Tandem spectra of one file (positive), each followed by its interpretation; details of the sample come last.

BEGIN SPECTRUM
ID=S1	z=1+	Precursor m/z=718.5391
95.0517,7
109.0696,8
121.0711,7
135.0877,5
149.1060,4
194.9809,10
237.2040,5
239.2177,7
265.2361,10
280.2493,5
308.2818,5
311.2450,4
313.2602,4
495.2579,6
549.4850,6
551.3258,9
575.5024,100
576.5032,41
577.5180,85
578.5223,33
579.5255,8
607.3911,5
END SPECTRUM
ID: phosphatidylethanolamine; PE 34:1; C39H76NO8P; [M+H]+. Elutes at 7.3 min.
Assigned peaks: 575.5024 = C37H67O4+; 577.5180 = C37H69O4+

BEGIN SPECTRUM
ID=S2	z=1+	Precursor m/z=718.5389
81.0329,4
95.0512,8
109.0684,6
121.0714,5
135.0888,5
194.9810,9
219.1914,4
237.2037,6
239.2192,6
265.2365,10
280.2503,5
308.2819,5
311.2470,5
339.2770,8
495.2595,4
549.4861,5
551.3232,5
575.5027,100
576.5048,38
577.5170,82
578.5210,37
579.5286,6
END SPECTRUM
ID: Fragments are those of a phosphatidylethanolamine. Mass fits PE 34:1, C39H76NO8P, as [M+H]+. Elutes at 7.2 min.
Assigned peaks: 549.4861 = C35H65O4+; 575.5027 = C37H67O4+

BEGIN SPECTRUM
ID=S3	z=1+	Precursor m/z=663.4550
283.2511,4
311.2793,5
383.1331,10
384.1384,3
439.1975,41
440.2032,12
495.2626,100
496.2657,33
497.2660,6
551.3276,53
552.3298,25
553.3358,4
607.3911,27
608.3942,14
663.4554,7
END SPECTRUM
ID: [M+H]+, C42H63O4P, CC(C)(C)c1ccc(OP(=O)(Oc2ccc(C(C)(C)C)cc2C(C)(C)C)Oc2ccc(C(C)(C)C)cc2C(C)(C)C)c(C(C)(C)C)c1, Tris(2,4-di-tert-butylphenyl)phosphate [level 2] Regioisomers cannot be ruled out by MS2. Elutes at 8.4 min.
Assigned peaks: 551.3276 = C34H48O4P+; 607.3911 = C38H56O4P+ loss of C4H8; 663.4554 = precursor

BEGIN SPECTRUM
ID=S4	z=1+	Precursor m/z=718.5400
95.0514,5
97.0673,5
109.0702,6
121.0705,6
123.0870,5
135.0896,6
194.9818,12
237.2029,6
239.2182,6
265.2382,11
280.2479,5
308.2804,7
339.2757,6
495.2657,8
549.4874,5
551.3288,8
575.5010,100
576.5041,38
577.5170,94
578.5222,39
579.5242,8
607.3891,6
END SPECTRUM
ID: phosphatidylethanolamine; PE 34:1; C39H76NO8P; [M+H]+. Sum composition; the individual chains are not resolved. Elutes at 7.3 min.
Assigned peaks: 549.4874 = C35H65O4+

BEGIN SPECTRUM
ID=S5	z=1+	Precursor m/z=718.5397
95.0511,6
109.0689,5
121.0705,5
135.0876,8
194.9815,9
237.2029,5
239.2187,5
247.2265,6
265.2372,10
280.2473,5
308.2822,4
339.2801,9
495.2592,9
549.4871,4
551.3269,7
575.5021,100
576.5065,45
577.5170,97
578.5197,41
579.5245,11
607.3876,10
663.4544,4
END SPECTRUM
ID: Lipid: PE 34:1 (C39H76NO8P, [M+H]+). Elutes at 7.3 min.
Assigned peaks: 247.2265 = C14H31O3+; 549.4871 = C35H65O4+; 575.5021 = C37H67O4+

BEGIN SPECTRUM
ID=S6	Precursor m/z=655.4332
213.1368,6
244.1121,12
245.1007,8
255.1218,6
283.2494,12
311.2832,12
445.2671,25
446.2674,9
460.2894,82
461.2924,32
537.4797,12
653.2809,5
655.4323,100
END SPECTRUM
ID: No confident match or formula. Elutes at 7.8 min.

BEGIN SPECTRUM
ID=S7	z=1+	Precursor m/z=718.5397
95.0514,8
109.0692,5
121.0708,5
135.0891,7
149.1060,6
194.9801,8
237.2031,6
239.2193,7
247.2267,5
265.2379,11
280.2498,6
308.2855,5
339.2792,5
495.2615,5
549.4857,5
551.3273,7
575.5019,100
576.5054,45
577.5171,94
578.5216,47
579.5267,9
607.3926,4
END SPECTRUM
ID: Level 3: PE 34:1 | C39H76NO8P | [M+H]+. Sum composition; the individual chains are not resolved. Elutes at 7.3 min.
Assigned peaks: 247.2267 = C14H31O3+; 575.5019 = C37H67O4+; 577.5171 = C37H69O4+

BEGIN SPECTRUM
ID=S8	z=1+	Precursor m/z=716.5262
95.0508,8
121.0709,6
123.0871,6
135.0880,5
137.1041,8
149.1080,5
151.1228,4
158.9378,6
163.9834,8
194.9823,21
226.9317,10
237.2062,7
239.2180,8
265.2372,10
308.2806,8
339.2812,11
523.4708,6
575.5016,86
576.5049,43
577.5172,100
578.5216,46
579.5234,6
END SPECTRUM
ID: Fragments are those of a phosphatidylethanolamine. Mass fits PE 34:2, C39H74NO8P, as [M+H]+. Elutes at 9.2 min.
Assigned peaks: 523.4708 = C33H63O4+; 575.5016 = C37H67O4+; 577.5172 = C37H69O4+

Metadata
Organism: Staphylococcus sp.
Mass spectrometer: impact HD
Material: culture extract of skin isolate
Setting: human skin isolate
Medium: TSB
Extract: SPE HLB, 100% MeOH elution
Study: Human Skin Microbiome Isolates
